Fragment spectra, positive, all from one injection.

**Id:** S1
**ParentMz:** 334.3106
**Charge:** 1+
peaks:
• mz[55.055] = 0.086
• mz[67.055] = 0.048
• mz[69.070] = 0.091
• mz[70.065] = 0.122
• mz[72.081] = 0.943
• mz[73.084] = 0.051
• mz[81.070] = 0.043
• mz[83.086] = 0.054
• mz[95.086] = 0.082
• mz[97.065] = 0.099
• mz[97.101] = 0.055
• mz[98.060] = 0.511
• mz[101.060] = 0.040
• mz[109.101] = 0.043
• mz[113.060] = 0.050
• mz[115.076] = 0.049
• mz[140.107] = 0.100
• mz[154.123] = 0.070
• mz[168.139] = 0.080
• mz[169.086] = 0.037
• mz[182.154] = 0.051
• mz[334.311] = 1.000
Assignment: Composition C22H40NO+; not identified further. Class: Pyrrolidines. Observed at 423 s.
Peaks:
- m/z 55.055 C4H7+
- m/z 67.055 C5H7+
- m/z 69.070 C5H9+
- m/z 70.065 C4H8N+
- m/z 72.081 C4H10N+
- m/z 81.070 C6H9+
- m/z 83.086 C6H11+
- m/z 95.086 C7H11+
- m/z 97.065 C6H9O+
- m/z 97.101 C7H13+
- m/z 98.060 C5H8NO+
- m/z 109.101 C8H13+
- m/z 140.107 C8H14NO+
- m/z 154.123 C9H16NO+
- m/z 168.139 C10H18NO+
- m/z 182.154 C11H20NO+
- m/z 334.311 C22H40NO+ (precursor)

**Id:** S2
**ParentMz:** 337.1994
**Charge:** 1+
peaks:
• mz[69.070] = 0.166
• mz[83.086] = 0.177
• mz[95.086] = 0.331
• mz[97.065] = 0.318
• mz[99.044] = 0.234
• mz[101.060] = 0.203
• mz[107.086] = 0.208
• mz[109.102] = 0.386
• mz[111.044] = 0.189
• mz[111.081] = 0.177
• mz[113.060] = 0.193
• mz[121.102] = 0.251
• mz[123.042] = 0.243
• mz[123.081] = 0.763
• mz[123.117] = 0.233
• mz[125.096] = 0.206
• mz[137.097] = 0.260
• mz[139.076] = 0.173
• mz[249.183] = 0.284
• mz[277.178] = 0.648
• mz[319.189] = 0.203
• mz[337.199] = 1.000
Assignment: Composition C17H30NaO5+; not identified further. Another ion of the same compound would help confirm this. Observed at 259 s.
Peaks:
- m/z 69.070 C5H9+
- m/z 83.086 C6H11+
- m/z 95.086 C7H11+
- m/z 97.065 C6H9O+
- m/z 99.044 C5H7O2+
- m/z 101.060 C5H9O2+
- m/z 107.086 C8H11+
- m/z 109.102 C8H13+
- m/z 111.044 C6H7O2+
- m/z 111.081 C7H11O+
- m/z 113.060 C6H9O2+
- m/z 123.042 C5H8NaO2+
- m/z 123.117 C9H15+
- m/z 125.096 C8H13O+
- m/z 137.097 C9H13O+
- m/z 139.076 C8H11O2+
- m/z 249.183 C14H26NaO2+ loss of C3H4O3
- m/z 277.178 C15H26NaO3+ loss of C2H4O2
- m/z 319.189 C17H28NaO4+ loss of H2O
- m/z 337.199 C17H30NaO5+ (precursor)

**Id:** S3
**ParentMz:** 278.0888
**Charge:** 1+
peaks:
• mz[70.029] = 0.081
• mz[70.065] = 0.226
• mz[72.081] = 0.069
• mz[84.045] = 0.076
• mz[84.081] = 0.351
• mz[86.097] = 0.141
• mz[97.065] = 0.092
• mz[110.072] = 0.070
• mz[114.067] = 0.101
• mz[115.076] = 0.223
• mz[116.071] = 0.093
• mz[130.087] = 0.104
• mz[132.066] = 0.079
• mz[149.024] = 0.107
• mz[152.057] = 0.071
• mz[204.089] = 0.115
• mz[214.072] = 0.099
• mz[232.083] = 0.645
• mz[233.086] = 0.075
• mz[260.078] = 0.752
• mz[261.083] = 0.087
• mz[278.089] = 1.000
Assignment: Formula C11H11N5O4 ([M+H]+), rings plus double bonds: 9. No structure assigned. Observed at 28 s.
Peaks:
- m/z 70.029 C3H4NO+
- m/z 70.065 C4H8N+
- m/z 84.045 C4H6NO+
- m/z 97.065 C6H9O+
- m/z 110.072 C5H8N3+
- m/z 114.067 C4H8N3O+
- m/z 149.024 C8H5O3+
- m/z 152.057 C5H6N5O+
- m/z 204.089 C9H10N5O+ loss of C2H2O3
- m/z 214.072 C10H8N5O+ loss of CH2O2 + H2O
- m/z 232.083 C10H10N5O2+ loss of CH2O2
- m/z 260.078 C11H10N5O3+ loss of H2O
- m/z 278.089 C11H12N5O4+ (precursor)

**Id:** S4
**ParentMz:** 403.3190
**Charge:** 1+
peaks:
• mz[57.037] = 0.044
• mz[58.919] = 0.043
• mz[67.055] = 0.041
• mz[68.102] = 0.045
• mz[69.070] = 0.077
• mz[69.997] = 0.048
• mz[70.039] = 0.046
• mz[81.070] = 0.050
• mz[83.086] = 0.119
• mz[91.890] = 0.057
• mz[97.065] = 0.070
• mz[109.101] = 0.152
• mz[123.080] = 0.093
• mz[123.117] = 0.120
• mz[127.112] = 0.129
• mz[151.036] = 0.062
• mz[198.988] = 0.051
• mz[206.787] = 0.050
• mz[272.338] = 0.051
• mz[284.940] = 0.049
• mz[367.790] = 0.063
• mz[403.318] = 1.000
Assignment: Likely formula C24H44O3 ([M+Na]+, ion C24H44NaO3+). Another ion of the same compound would help confirm this. Observed at 401 s.
Peaks:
- m/z 67.055 C5H7+
- m/z 69.070 C5H9+
- m/z 81.070 C6H9+
- m/z 83.086 C6H11+
- m/z 97.065 C6H9O+
- m/z 109.101 C8H13+
- m/z 123.117 C9H15+
- m/z 127.112 C8H15O+
- m/z 151.036 C6H8NaO3+
- m/z 403.318 C24H44NaO3+ (precursor)

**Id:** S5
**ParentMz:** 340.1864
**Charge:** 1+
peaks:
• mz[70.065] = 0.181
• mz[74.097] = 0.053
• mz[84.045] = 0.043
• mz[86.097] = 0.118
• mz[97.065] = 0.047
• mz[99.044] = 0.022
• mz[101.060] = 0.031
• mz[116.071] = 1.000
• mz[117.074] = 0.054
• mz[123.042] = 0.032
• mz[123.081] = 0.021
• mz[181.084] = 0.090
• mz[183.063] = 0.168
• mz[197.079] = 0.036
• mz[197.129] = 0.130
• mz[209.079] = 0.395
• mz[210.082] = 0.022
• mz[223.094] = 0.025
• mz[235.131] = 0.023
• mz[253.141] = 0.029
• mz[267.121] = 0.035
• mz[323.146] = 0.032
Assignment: Likely formula C16H25N3O5 ([M+H]+, ion C16H26N3O5+). Observed at 161 s.
Possible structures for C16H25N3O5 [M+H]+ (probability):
- CCC(C)C(NC(=O)C1CCC(=O)N1)C(=O)N1CCCC1C(=O)O 0.23
- CC(C)CC(NC(=O)C1CCC(=O)N1)C(=O)N1CCCC1C(=O)O 0.10
- not listed 0.67
Peaks:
- m/z 70.065 C4H8N+
- m/z 74.097 C4H12N+
- m/z 84.045 C4H6NO+
- m/z 86.097 C5H12N+
- m/z 97.065 C6H9O+
- m/z 116.071 C5H10NO2+
- m/z 197.129 C10H17N2O2+

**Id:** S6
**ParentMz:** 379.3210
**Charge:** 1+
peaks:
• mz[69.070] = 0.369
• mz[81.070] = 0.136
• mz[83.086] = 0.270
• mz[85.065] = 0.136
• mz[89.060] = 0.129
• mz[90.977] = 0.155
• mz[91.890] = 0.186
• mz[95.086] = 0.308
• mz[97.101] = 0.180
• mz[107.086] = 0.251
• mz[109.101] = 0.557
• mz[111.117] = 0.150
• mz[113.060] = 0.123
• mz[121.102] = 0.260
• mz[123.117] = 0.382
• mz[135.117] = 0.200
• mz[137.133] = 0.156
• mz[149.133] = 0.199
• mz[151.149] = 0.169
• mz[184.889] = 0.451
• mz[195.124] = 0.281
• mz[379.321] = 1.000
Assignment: Composition C24H43O3+; not identified further. Observed at 393 s.
Peaks:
- m/z 69.070 C5H9+
- m/z 81.070 C6H9+
- m/z 83.086 C6H11+
- m/z 85.065 C5H9O+
- m/z 95.086 C7H11+
- m/z 97.101 C7H13+
- m/z 107.086 C8H11+
- m/z 109.101 C8H13+
- m/z 111.117 C8H15+
- m/z 113.060 C6H9O2+
- m/z 123.117 C9H15+
- m/z 135.117 C10H15+
- m/z 137.133 C10H17+
- m/z 149.133 C11H17+
- m/z 151.149 C11H19+
- m/z 379.321 C24H43O3+ (precursor)

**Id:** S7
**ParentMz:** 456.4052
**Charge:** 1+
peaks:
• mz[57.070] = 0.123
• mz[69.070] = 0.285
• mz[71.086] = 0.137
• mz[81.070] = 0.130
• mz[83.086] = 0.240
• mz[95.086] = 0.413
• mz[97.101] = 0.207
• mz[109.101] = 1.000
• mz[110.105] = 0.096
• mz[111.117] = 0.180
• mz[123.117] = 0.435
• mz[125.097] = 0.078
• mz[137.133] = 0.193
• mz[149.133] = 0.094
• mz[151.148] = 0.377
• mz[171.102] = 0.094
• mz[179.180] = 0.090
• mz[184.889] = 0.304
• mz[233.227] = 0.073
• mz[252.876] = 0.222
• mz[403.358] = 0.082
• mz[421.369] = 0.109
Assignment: Likely formula C27H50O4 ([M+NH4]+, ion C27H54NO4+). Observed at 413 s.
Peaks:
- m/z 57.070 C4H9+
- m/z 69.070 C5H9+
- m/z 71.086 C5H11+
- m/z 81.070 C6H9+
- m/z 83.086 C6H11+
- m/z 95.086 C7H11+
- m/z 97.101 C7H13+
- m/z 109.101 C8H13+
- m/z 111.117 C8H15+
- m/z 123.117 C9H15+
- m/z 125.097 C8H13O+
- m/z 137.133 C10H17+
- m/z 149.133 C11H17+
- m/z 151.148 C11H19+
- m/z 171.102 C9H15O3+
- m/z 179.180 C13H23+
- m/z 233.227 C17H29+
- m/z 403.358 C27H47O2+ loss of 2 H2O + NH3
- m/z 421.369 C27H49O3+ loss of H2O + NH3

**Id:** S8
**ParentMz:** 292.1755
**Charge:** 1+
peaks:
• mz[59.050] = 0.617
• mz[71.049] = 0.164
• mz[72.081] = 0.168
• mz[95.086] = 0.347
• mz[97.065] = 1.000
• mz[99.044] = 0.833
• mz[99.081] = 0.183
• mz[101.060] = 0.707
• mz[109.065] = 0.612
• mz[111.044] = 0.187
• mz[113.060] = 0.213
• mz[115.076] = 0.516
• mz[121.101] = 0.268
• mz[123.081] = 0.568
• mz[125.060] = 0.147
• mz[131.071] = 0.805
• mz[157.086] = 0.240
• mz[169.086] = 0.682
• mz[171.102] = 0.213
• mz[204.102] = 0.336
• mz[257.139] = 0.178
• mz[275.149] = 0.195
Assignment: Best ion formula, uncertain: C13H26NO6+. Observed at 167 s.
Peaks:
- m/z 59.050 C3H7O+
- m/z 71.049 C4H7O+
- m/z 95.086 C7H11+
- m/z 97.065 C6H9O+
- m/z 99.044 C5H7O2+
- m/z 99.081 C6H11O+
- m/z 101.060 C5H9O2+
- m/z 109.065 C7H9O+
- m/z 111.044 C6H7O2+
- m/z 113.060 C6H9O2+
- m/z 115.076 C6H11O2+
- m/z 125.060 C7H9O2+
- m/z 131.071 C6H11O3+
- m/z 157.086 C8H13O3+
- m/z 171.102 C9H15O3+
- m/z 204.102 C12H14NO2+ loss of CH12O4
- m/z 257.139 C13H21O5+ loss of H2O + NH3
- m/z 275.149 C13H23O6+ loss of NH3

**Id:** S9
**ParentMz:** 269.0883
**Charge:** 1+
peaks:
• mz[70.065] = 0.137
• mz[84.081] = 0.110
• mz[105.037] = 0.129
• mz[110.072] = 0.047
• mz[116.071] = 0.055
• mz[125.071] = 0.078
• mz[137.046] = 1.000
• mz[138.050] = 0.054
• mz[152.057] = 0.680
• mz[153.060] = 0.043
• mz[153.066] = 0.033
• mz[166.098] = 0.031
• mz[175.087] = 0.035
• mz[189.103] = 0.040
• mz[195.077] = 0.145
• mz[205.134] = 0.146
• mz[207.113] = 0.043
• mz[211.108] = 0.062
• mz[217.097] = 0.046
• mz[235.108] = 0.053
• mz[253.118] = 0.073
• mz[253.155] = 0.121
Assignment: Likely formula C10H12N4O5 ([M+H]+, ion C10H13N4O5+). Observed at 23 s.
Possible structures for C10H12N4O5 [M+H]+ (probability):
- Inosine, O=c1nc[nH]c2c1ncn2C1OC(CO)C(O)C1O 0.10
- Allopurinol riboside, OCC1OC(n2ncc3c(O)ncnc32)C(O)C1O 0.03
- not listed 0.87
Peaks:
- m/z 70.065 C4H8N+
- m/z 84.081 C5H10N+
- m/z 110.072 C5H8N3+
- m/z 116.071 C5H10NO2+
- m/z 125.071 C6H9N2O+
- m/z 137.046 C5H5N4O+
- m/z 195.077 C9H11N2O3+ loss of CH2N2O2

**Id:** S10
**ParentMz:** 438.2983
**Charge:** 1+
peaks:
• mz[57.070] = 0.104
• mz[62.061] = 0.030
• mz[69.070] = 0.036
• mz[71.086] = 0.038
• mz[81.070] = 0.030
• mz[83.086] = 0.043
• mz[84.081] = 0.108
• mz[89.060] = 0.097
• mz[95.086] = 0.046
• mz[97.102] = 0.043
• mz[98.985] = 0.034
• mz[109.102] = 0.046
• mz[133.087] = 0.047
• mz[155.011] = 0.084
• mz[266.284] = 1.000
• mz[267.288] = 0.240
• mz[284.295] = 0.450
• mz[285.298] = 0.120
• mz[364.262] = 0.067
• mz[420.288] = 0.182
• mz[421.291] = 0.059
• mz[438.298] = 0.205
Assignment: Tentative: LPE O-16:1 (C21H44NO6P, [M+H]+). Double-bond position and branching are not determined. Compound class: ether lysophosphatidylethanolamine. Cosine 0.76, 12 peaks. Observed at 322 s.
Peaks:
- m/z 81.070 C6H9+
- m/z 83.086 C6H11+
- m/z 84.081 C5H10N+
- m/z 95.086 C7H11+
- m/z 97.102 C7H13+
- m/z 98.985 H4O4P+
- m/z 155.011 C3H8O5P+
- m/z 266.284 C18H36N+
- m/z 284.295 C18H38NO+
- m/z 364.262 C18H39NO4P+ loss of C3H6O2
- m/z 420.288 C21H43NO5P+ loss of H2O
- m/z 438.298 C21H45NO6P+ (precursor)

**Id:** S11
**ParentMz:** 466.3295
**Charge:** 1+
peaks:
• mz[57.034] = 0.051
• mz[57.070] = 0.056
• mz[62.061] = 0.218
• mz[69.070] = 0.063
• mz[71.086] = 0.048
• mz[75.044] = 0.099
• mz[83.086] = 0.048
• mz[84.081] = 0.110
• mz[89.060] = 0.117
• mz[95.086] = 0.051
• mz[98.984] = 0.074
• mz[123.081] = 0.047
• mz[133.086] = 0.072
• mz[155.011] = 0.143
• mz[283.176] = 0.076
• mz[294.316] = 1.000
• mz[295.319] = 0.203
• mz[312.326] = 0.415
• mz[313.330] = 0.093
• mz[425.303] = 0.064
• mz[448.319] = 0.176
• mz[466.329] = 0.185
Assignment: Likely formula C23H48NO6P ([M+H]+, ion C23H49NO6P+). Class: Glycerophospholipids. Observed at 353 s.
Possible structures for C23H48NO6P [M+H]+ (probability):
- CCCCCCCCC=CCCCCCCCCNCCOP(=O)(O)OCC(O)CO (in silico) 0.09
- not listed 0.91
Peaks:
- m/z 57.034 C3H5O+
- m/z 57.070 C4H9+
- m/z 62.061 C2H8NO+
- m/z 69.070 C5H9+
- m/z 71.086 C5H11+
- m/z 75.044 C3H7O2+
- m/z 83.086 C6H11+
- m/z 84.081 C5H10N+
- m/z 95.086 C7H11+
- m/z 98.984 H4O4P+
- m/z 155.011 C3H8O5P+
- m/z 294.316 C20H40N+
- m/z 312.326 C20H42NO+
- m/z 425.303 C21H46O6P+ loss of C2H3N
- m/z 448.319 C23H47NO5P+ loss of H2O
- m/z 466.329 C23H49NO6P+ (precursor)

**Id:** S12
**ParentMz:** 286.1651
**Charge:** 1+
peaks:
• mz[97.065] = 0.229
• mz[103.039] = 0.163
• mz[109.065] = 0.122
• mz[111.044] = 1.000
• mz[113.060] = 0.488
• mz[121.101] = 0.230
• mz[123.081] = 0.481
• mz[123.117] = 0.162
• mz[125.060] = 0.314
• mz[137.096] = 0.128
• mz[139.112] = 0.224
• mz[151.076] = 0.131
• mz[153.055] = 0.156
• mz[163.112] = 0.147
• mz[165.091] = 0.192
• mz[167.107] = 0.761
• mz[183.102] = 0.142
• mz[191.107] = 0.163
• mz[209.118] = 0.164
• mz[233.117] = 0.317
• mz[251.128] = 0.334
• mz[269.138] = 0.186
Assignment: Composition C14H24NO5+; not identified further. Observed at 160 s.
Peaks:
- m/z 97.065 C6H9O+
- m/z 103.039 C4H7O3+
- m/z 109.065 C7H9O+
- m/z 111.044 C6H7O2+
- m/z 113.060 C6H9O2+
- m/z 123.117 C9H15+
- m/z 125.060 C7H9O2+
- m/z 137.096 C9H13O+
- m/z 139.112 C9H15O+
- m/z 151.076 C9H11O2+
- m/z 153.055 C8H9O3+
- m/z 163.112 C11H15O+
- m/z 165.091 C10H13O2+
- m/z 167.107 C10H15O2+
- m/z 183.102 C10H15O3+
- m/z 191.107 C12H15O2+ loss of C2H9NO3
- m/z 209.118 C12H17O3+ loss of C2H7NO2
- m/z 233.117 C14H17O3+ loss of 2 H2O + NH3
- m/z 251.128 C14H19O4+ loss of H2O + NH3
- m/z 269.138 C14H21O5+ loss of NH3

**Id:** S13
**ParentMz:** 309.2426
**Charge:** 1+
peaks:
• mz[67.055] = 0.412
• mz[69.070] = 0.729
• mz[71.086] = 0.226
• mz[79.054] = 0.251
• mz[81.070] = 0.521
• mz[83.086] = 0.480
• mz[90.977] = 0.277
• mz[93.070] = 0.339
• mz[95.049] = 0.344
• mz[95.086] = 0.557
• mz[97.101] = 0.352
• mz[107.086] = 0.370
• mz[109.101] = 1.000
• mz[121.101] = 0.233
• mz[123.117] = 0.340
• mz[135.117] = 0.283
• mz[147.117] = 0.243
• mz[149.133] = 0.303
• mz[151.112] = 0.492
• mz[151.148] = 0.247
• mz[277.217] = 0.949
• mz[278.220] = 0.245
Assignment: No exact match. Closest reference: FA 18:1;O methyl ester ([M+H-H2O]+ 295.2632), shifted by +13.9793 (+O -H2). Ion formula C19H33O3+. Reads as CH2 oxidized to a carbonyl. Treat the relationship as a lead only. Observed at 385 s.
Peaks:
- m/z 67.055 C5H7+
- m/z 69.070 C5H9+
- m/z 71.086 C5H11+
- m/z 79.054 C6H7+
- m/z 81.070 C6H9+
- m/z 83.086 C6H11+
- m/z 93.070 C7H9+
- m/z 95.049 C6H7O+
- m/z 95.086 C7H11+
- m/z 97.101 C7H13+
- m/z 107.086 C8H11+
- m/z 109.101 C8H13+
- m/z 123.117 C9H15+
- m/z 135.117 C10H15+
- m/z 147.117 C11H15+
- m/z 149.133 C11H17+
- m/z 151.112 C10H15O+
- m/z 151.148 C11H19+
- m/z 277.217 C18H29O2+ loss of CH4O

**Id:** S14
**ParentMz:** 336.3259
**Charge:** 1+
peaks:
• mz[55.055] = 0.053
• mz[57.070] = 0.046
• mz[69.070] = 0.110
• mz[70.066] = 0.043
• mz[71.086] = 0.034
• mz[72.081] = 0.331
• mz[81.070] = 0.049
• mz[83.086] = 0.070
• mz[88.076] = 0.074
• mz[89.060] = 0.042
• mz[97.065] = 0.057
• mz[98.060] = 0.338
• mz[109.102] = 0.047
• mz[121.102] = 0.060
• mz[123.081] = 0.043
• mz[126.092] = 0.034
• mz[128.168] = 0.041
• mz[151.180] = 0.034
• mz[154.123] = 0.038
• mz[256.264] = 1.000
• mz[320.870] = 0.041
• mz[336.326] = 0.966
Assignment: Composition C22H42NO+; not identified further. Observed at 445 s.
Peaks:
- m/z 55.055 C4H7+
- m/z 57.070 C4H9+
- m/z 69.070 C5H9+
- m/z 70.066 C4H8N+
- m/z 72.081 C4H10N+
- m/z 81.070 C6H9+
- m/z 83.086 C6H11+
- m/z 88.076 C4H10NO+
- m/z 97.065 C6H9O+
- m/z 98.060 C5H8NO+
- m/z 109.102 C8H13+
- m/z 256.264 C16H34NO+ loss of C6H8
- m/z 336.326 C22H42NO+ (precursor)

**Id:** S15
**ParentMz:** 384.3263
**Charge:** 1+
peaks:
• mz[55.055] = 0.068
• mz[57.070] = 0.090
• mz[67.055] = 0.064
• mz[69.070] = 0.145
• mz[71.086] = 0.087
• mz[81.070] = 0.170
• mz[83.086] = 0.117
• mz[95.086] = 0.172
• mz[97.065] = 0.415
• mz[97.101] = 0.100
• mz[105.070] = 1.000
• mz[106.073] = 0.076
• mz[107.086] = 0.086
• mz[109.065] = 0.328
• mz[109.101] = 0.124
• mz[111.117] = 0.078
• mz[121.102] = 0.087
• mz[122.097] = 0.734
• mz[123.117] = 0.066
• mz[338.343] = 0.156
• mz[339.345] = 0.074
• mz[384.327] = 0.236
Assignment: Level 3: C26H41NO | [M+H]+ | FA 18:2 amide of phenethylamine or isomer. Belongs to N-acyl amide. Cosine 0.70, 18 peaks. Observed at 424 s.
Peaks:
- m/z 81.070 C6H9+
- m/z 83.086 C6H11+
- m/z 95.086 C7H11+
- m/z 97.065 C6H9O+
- m/z 97.101 C7H13+
- m/z 105.070 C8H9+
- m/z 107.086 C8H11+
- m/z 109.101 C8H13+
- m/z 111.117 C8H15+
- m/z 122.097 C8H12N+
- m/z 123.117 C9H15+
- m/z 384.327 C26H42NO+ (precursor)

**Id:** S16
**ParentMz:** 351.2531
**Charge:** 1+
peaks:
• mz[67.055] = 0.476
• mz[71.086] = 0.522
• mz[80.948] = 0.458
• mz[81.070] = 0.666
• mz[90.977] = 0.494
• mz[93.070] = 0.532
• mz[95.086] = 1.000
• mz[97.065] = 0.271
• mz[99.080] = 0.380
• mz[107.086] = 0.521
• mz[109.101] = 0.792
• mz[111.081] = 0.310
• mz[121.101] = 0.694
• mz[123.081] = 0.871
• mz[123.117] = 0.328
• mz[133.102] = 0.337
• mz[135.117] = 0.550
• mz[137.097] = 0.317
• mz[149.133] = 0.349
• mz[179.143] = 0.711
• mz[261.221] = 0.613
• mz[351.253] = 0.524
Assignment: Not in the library, but it fragments like FA 18:3;O offset by +56.0262 = +C3H4O. Ion C21H35O4+, neutral C21H34O4. The scaffold is a hypothesis. Observed at 307 s.
Peaks:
- m/z 67.055 C5H7+
- m/z 71.086 C5H11+
- m/z 81.070 C6H9+
- m/z 93.070 C7H9+
- m/z 95.086 C7H11+
- m/z 97.065 C6H9O+
- m/z 99.080 C6H11O+
- m/z 107.086 C8H11+
- m/z 109.101 C8H13+
- m/z 111.081 C7H11O+
- m/z 123.117 C9H15+
- m/z 133.102 C10H13+
- m/z 135.117 C10H15+
- m/z 137.097 C9H13O+
- m/z 149.133 C11H17+
- m/z 179.143 C12H19O+
- m/z 351.253 C21H35O4+ (precursor)

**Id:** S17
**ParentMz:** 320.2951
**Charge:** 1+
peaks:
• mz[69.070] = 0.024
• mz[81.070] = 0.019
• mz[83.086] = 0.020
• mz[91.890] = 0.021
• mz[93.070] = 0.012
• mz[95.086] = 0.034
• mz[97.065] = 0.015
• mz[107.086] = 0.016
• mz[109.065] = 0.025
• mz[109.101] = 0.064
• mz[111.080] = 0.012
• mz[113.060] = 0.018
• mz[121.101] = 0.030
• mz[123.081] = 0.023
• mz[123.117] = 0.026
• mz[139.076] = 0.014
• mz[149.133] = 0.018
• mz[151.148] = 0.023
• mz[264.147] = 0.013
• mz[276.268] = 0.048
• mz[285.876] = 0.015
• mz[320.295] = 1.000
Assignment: Composition C21H38NO+; not identified further. Observed at 308 s.
Possible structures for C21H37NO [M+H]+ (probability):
- Funtumidine, CC(O)C1CCC2C3CCC4CC(N)CCC4(C)C3CCC12C 0.07
- [CH2-][NH2+]C1(C)C=CC(C(C)CCC=C(C)CCC2OC2(C)C)CC1 0.04
- not listed 0.89
Peaks:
- m/z 69.070 C5H9+
- m/z 81.070 C6H9+
- m/z 83.086 C6H11+
- m/z 93.070 C7H9+
- m/z 95.086 C7H11+
- m/z 97.065 C6H9O+
- m/z 107.086 C8H11+
- m/z 109.065 C7H9O+
- m/z 109.101 C8H13+
- m/z 111.080 C7H11O+
- m/z 123.117 C9H15+
- m/z 149.133 C11H17+
- m/z 151.148 C11H19+
- m/z 276.268 C19H34N+ loss of C2H4O
- m/z 320.295 C21H38NO+ (precursor)

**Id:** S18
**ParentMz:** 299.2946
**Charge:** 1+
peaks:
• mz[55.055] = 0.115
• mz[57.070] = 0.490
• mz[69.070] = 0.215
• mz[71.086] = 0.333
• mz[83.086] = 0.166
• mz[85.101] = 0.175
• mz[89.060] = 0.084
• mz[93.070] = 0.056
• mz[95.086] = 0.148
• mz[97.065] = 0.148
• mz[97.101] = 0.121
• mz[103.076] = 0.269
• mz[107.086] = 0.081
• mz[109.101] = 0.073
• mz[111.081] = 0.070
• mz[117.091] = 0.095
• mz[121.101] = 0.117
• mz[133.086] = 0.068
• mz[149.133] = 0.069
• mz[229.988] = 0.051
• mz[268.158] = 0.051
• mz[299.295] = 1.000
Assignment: Likely formula C19H38O2 ([M+H]+, ion C19H39O2+). Observed at 476 s.
Peaks:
- m/z 55.055 C4H7+
- m/z 57.070 C4H9+
- m/z 69.070 C5H9+
- m/z 71.086 C5H11+
- m/z 83.086 C6H11+
- m/z 85.101 C6H13+
- m/z 93.070 C7H9+
- m/z 95.086 C7H11+
- m/z 97.065 C6H9O+
- m/z 97.101 C7H13+
- m/z 103.076 C5H11O2+
- m/z 107.086 C8H11+
- m/z 109.101 C8H13+
- m/z 111.081 C7H11O+
- m/z 117.091 C6H13O2+
- m/z 149.133 C11H17+
- m/z 299.295 C19H39O2+ (precursor)

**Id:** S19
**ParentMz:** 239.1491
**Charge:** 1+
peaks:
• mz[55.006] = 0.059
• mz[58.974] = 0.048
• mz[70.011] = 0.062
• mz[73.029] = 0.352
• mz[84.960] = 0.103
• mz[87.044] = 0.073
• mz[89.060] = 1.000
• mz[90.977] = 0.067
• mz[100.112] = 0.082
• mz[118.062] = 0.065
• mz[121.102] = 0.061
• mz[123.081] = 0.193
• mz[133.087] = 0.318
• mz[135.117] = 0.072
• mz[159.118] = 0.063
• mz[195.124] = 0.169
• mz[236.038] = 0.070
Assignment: Likely formula C10H22O6 ([M+H]+, ion C10H23O6+). Class: Organooxygen compounds. Observed at 6 s.
Possible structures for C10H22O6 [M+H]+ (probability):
- pentaethylene glycol, OCCOCCOCCOCCOCCO 0.30
- not listed 0.70
Peaks:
- m/z 73.029 C3H5O2+
- m/z 87.044 C4H7O2+
- m/z 89.060 C4H9O2+
- m/z 133.087 C6H13O3+
- m/z 195.124 C8H19O5+ loss of C2H4O

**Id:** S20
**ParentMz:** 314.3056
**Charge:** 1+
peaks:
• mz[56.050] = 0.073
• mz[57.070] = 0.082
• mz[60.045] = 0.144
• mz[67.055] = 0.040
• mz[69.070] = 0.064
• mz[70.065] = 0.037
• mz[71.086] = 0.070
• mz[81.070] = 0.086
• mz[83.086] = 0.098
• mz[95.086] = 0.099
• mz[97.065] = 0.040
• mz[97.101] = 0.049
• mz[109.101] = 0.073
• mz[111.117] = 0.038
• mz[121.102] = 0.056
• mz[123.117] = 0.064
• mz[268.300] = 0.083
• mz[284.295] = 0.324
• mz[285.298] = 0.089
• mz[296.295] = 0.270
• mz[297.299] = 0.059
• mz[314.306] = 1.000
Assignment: Composition C19H40NO2+; not identified further. Observed at 311 s.
Possible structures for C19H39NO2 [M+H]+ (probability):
- 2-amino-1-hydroxynonadecan-3-one, CCCCCCCCCCCCCCCCC(=O)C(N)CO 0.10
- not listed 0.90
Peaks:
- m/z 56.050 C3H6N+
- m/z 57.070 C4H9+
- m/z 60.045 C2H6NO+
- m/z 67.055 C5H7+
- m/z 69.070 C5H9+
- m/z 70.065 C4H8N+
- m/z 71.086 C5H11+
- m/z 81.070 C6H9+
- m/z 83.086 C6H11+
- m/z 95.086 C7H11+
- m/z 97.065 C6H9O+
- m/z 97.101 C7H13+
- m/z 109.101 C8H13+
- m/z 111.117 C8H15+
- m/z 123.117 C9H15+
- m/z 268.300 C18H38N+ loss of CH2O2
- m/z 284.295 C18H38NO+ loss of CH2O
- m/z 296.295 C19H38NO+ loss of H2O
- m/z 314.306 C19H40NO2+ (precursor)

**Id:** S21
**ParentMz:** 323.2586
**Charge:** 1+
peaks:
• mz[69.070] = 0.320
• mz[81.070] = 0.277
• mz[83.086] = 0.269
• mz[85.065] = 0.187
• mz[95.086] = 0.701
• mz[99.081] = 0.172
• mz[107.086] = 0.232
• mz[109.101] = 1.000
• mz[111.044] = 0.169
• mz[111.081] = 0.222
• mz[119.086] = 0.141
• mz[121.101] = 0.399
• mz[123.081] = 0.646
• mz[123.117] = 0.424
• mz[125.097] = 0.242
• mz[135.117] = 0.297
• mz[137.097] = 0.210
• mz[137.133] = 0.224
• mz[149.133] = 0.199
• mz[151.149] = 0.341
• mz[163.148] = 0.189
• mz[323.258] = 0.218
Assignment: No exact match. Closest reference: FA 18:2;O ([M+H]+ 297.2424), shifted by +26.0157 (+C2H2). That gives C20H34O3 ([M+H]+). The scaffold is a hypothesis. Observed at 312 s.
Peaks:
- m/z 69.070 C5H9+
- m/z 81.070 C6H9+
- m/z 83.086 C6H11+
- m/z 85.065 C5H9O+
- m/z 95.086 C7H11+
- m/z 99.081 C6H11O+
- m/z 107.086 C8H11+
- m/z 109.101 C8H13+
- m/z 111.081 C7H11O+
- m/z 119.086 C9H11+
- m/z 123.117 C9H15+
- m/z 125.097 C8H13O+
- m/z 135.117 C10H15+
- m/z 137.097 C9H13O+
- m/z 137.133 C10H17+
- m/z 149.133 C11H17+
- m/z 163.148 C12H19+
- m/z 323.258 C20H35O3+ (precursor)

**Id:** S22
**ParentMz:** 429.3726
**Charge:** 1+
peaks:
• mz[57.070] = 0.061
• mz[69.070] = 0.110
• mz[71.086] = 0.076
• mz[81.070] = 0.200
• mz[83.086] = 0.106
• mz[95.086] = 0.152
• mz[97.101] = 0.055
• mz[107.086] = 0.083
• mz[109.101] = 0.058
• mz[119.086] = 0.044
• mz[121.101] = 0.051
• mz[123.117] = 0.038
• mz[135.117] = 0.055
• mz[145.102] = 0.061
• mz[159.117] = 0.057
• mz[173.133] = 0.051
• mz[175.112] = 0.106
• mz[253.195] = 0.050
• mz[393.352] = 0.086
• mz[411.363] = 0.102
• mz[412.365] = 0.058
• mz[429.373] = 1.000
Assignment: Likely formula C29H48O2 ([M+H]+, ion C29H49O2+). Class: Steroids and steroid derivatives. Observed at 464 s.
Possible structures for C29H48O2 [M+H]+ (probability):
- CCC(CCC(C)C1CCC2C3C(=O)C=C4CC(O)CCC4(C)C3CCC12C)C(C)C 0.46
- Stigmastane-3,6-dione, CCC(CCC(C)C1CCC2C3CC(=O)C4CC(=O)CCC4(C)C3CCC12C)C(C)C 0.08
- CCC(CCC(C)C1CCC2C3C(C=O)=C4CC(O)CCC4(C)C3CCC12C)C(C)C 0.04
- CCC(CCC(C)C1CCC2C3C(=O)C(=O)C4CCCCC4(C)C3CCC12C)C(C)C 0.03
- not listed 0.39
Peaks:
- m/z 57.070 C4H9+
- m/z 69.070 C5H9+
- m/z 71.086 C5H11+
- m/z 81.070 C6H9+
- m/z 83.086 C6H11+
- m/z 95.086 C7H11+
- m/z 97.101 C7H13+
- m/z 107.086 C8H11+
- m/z 109.101 C8H13+
- m/z 119.086 C9H11+
- m/z 123.117 C9H15+
- m/z 135.117 C10H15+
- m/z 145.102 C11H13+
- m/z 159.117 C12H15+
- m/z 173.133 C13H17+
- m/z 175.112 C12H15O+
- m/z 393.352 C29H45+ loss of 2 H2O
- m/z 411.363 C29H47O+ loss of H2O
- m/z 429.373 C29H49O2+ (precursor)

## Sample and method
Sample origin: Mus musculus
Instrument: Q Exactive
Preparation in this study: Feces (50 mg) homogenized in PBS, extracted with 70% methanol overnight at 4 C, supernatant dried under nitrogen; analysed by LC-MS/MS on a Q Exactive.
This injection: material: feces; treatment: mono-colonized with Paraprevotella clara
Data set: Mono-Colonized GF Reporter Mice
MassIVE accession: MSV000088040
